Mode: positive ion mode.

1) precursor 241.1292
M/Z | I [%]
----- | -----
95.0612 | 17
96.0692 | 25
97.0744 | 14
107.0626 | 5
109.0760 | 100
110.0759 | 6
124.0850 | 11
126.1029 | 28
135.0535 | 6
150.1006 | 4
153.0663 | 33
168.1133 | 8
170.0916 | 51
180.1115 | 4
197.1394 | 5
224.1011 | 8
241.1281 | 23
C10H16N4O3, seen as [M+H]+. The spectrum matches Anserine, Cn1cncc1CC(N=C(O)CCN)C(=O)O (MSI level 2). (Organic acids and derivatives > Peptidomimetics). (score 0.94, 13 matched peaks). Elutes at 14 s.
Peak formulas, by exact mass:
  241.1281 C10H17N4O3+ (precursor)
  197.1394 C9H17N4O+ (loss of CO2)
  170.0916 C7H12N3O2+ (loss of C3H5NO)
  168.1133 C8H14N3O+ (loss of C2H3NO2)
  153.0663 C7H9N2O2+ (piece *C(Cc1cncn1C)C(=O)O)
  126.1029 C6H12N3+
  109.0760 C6H9N2+
  95.0612 C5H7N2+ (piece *Cc1cncn1C)

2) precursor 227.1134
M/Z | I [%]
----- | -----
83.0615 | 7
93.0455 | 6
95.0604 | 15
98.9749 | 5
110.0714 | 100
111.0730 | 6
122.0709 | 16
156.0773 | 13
Carnosine, C9H14N4O3, [M+H]+, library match (level 2). SMILES NCCC(=O)NC(Cc1cnc[nH]1)C(=O)O. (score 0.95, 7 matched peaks). Elutes at 15 s.
Peak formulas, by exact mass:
  156.0773 C6H10N3O2+ (piece *NC(Cc1cnc[nH]1)C(=O)O)
  122.0709 C6H8N3+
  110.0714 C5H8N3+ histidine immonium
  95.0604 C5H7N2+
  93.0455 C5H5N2+

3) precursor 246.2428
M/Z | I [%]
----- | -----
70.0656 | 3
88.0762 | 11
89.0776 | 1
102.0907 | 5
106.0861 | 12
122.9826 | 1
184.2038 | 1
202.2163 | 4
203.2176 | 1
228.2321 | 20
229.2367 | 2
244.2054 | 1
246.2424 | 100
Composition C14H32NO2+; not identified further. Estimated probability 1.00. Elutes at 312 s.
Ranked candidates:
  2-[decyl(2-hydroxyethyl)amino]ethanol, CCCCCCCCCCN(CCO)CCO as [M+H]+ (0.43)
  Myristic acid, CCCCCCCCCCCCCC(=O)O as [M+NH4]+ (0.12)
  other (0.45)
Peak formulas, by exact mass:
  246.2424 C14H32NO2+ (precursor)
  228.2321 C14H30NO+ (loss of H2O)
  202.2163 C12H28NO+ (loss of C2H4O)
  106.0861 C4H12NO2+
  102.0907 C5H12NO+
  88.0762 C4H10NO+
  70.0656 C4H8N+

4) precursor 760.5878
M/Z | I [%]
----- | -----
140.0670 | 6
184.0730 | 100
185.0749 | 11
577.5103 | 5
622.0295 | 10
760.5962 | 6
PC 34:1, C42H82NO8P, [M+H]+; phosphatidylcholine by its class-specific fragments. Elutes at 379 s.
Peak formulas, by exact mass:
  184.0730 C5H15NO4P+

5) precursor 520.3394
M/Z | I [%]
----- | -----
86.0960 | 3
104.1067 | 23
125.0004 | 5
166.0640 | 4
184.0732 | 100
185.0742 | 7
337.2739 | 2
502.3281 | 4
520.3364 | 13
lysophosphatidylcholine; LPC 18:2; C26H50NO7P; [M+H]+. Elutes at 412 s.
Peak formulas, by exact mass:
  520.3364 C26H51NO7P+ (precursor)
  502.3281 C26H49NO6P+ (loss of H2O)
  184.0732 C5H15NO4P+
  125.0004 C2H6O4P+
  104.1067 C5H14NO+

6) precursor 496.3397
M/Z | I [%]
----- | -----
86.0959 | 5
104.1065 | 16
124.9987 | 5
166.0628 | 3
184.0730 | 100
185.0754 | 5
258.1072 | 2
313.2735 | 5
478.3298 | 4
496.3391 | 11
Fragments are those of a lysophosphatidylcholine. Mass fits LPC 16:0, C24H50NO7P, as [M+H]+. Elutes at 425 s.
Peak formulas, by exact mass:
  496.3391 C24H51NO7P+ (precursor)
  313.2735 C19H37O3+
  184.0730 C5H15NO4P+
  104.1065 C5H14NO+
  86.0959 C5H12N+

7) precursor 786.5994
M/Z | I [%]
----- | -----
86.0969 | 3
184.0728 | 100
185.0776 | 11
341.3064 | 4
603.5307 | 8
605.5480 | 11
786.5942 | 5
PC 36:2, C44H84NO8P, [M+H]+; phosphatidylcholine by its class-specific fragments. Elutes at 433 s.
Peak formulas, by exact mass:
  786.5942 C44H85NO8P+ (precursor)
  605.5480 C39H73O4+
  184.0728 C5H15NO4P+

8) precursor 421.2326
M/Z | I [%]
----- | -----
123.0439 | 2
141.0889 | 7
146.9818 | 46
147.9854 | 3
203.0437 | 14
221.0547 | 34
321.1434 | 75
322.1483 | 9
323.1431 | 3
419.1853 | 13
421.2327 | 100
C18H39NaO7P+; most likely C18H39O7P as [M+Na]+. No structure assigned. Class: Organic phosphoric acids and derivatives. Estimated probability 0.99. Elutes at 444 s.
Ranked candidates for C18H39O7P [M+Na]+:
  Tri(butoxyethyl)phosphate, CCCCOCCOP(=O)(OCCOCCCC)OCCOCCCC (0.17)
  other (0.83)
Peak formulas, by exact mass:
  421.2327 C18H39NaO7P+ (precursor)
  321.1434 C12H27NaO6P+
  221.0547 C6H15NaO5P+
  203.0437 C6H13NaO4P+
  146.9818 C2H5NaO4P+
  141.0889 C6H14NaO2+

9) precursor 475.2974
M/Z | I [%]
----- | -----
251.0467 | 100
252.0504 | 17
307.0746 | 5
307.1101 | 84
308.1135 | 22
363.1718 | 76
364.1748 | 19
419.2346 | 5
C28H44O4P+; most likely C28H43O4P as [M+H]+. No structure assigned. Class: Organic phosphoric acids and derivatives. Estimated probability 0.90. Elutes at 508 s.
Ranked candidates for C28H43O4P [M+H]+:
  bis(2,4-ditert-butylphenyl) hydrogen phosphate, CC(C)(C)c1ccc(OP(=O)(O)Oc2ccc(C(C)(C)C)cc2C(C)(C)C)c(C(C)(C)C)c1 (0.30)
  bis(2,6-ditert-butylphenyl) hydrogen phosphate, CC(C)(C)c1cccc(C(C)(C)C)c1OP(=O)(O)Oc1c(C(C)(C)C)cccc1C(C)(C)C (0.07)
  CC(C)(C)CC(C)(C)c1ccc(OP(=O)(O)Oc2ccc(C(C)(C)CC(C)(C)C)cc2)cc1 (0.04)
  bis(3,5-ditert-butylphenyl) hydrogen phosphate, CC(C)(C)c1cc(OP(=O)(O)Oc2cc(C(C)(C)C)cc(C(C)(C)C)c2)cc(C(C)(C)C)c1 (0.03)
  other (0.56)
Peak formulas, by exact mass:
  419.2346 C24H36O4P+ (loss of C4H8)
  363.1718 C20H28O4P+
  307.1101 C16H20O4P+
  251.0467 C12H12O4P+

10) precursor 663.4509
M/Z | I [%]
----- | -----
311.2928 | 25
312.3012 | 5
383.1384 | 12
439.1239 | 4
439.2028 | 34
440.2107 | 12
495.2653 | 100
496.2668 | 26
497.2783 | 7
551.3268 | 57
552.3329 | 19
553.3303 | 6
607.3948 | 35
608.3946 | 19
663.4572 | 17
Putatively Tris(2,4-di-tert-butylphenyl)phosphate (C42H63O4P, [M+H]+): CC(C)(C)c1ccc(OP(=O)(Oc2ccc(C(C)(C)C)cc2C(C)(C)C)Oc2ccc(C(C)(C)C)cc2C(C)(C)C)c(C(C)(C)C)c1. Belongs to Organic acids and derivatives > Organic phosphoric acids and derivatives. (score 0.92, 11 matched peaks). Elutes at 589 s.
Peak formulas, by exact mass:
  663.4572 C42H64O4P+ (precursor)
  551.3268 C34H48O4P+
  495.2653 C30H40O4P+
  440.2107 C26H33O4P+•
  439.2028 C26H32O4P+

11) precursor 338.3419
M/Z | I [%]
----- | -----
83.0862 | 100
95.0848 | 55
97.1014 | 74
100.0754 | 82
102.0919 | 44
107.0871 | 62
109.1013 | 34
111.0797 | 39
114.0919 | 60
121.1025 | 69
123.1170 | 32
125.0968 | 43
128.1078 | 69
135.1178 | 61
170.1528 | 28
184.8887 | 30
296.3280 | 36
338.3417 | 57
Composition C22H44NO+; not identified further. Estimated probability 1.00. Elutes at 616 s.
Peak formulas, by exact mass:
  338.3417 C22H44NO+ (precursor)
  135.1178 C10H15+
  128.1078 C7H14NO+
  125.0968 C8H13O+
  123.1170 C9H15+
  114.0919 C6H12NO+
  111.0797 C7H11O+
  109.1013 C8H13+
  102.0919 C5H12NO+
  100.0754 C5H10NO+
  97.1014 C7H13+
  95.0848 C7H11+
  83.0862 C6H11+

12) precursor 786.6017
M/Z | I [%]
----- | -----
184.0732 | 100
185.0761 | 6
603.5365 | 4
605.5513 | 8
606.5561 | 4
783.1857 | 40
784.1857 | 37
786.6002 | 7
[M+H]+ of PC 36:2, C44H84NO8P (rule-based lipid annotation). Elutes at 633 s.
Peak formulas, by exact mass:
  786.6002 C44H85NO8P+ (precursor)
  605.5513 C39H73O4+
  603.5365 C39H71O4+
  184.0732 C5H15NO4P+

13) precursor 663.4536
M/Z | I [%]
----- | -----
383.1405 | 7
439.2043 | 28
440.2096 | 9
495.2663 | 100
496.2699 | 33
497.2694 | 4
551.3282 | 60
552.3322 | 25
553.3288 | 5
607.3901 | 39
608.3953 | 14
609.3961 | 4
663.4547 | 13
Level 2: Tris(2,4-di-tert-butylphenyl)phosphate | C42H63O4P | [M+H]+ | CC(C)(C)c1ccc(OP(=O)(Oc2ccc(C(C)(C)C)cc2C(C)(C)C)Oc2ccc(C(C)(C)C)cc2C(C)(C)C)c(C(C)(C)C)c1. Elutes at 713 s.
Peak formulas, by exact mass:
  663.4547 C42H64O4P+ (precursor)
  607.3901 C38H56O4P+ (loss of C4H8)
  551.3282 C34H48O4P+
  495.2663 C30H40O4P+
  439.2043 C26H32O4P+
  383.1405 C22H24O4P+

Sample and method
MS platform: maXis
Run details: a blank or control run
Study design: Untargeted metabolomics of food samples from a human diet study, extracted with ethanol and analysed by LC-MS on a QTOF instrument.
Sample metadata: method: C18 RP-UPLC, Bruker maXis Impact QTOF; extract: ethanol; material: food
Data set: ONR - Human Diet - QTOF
Repository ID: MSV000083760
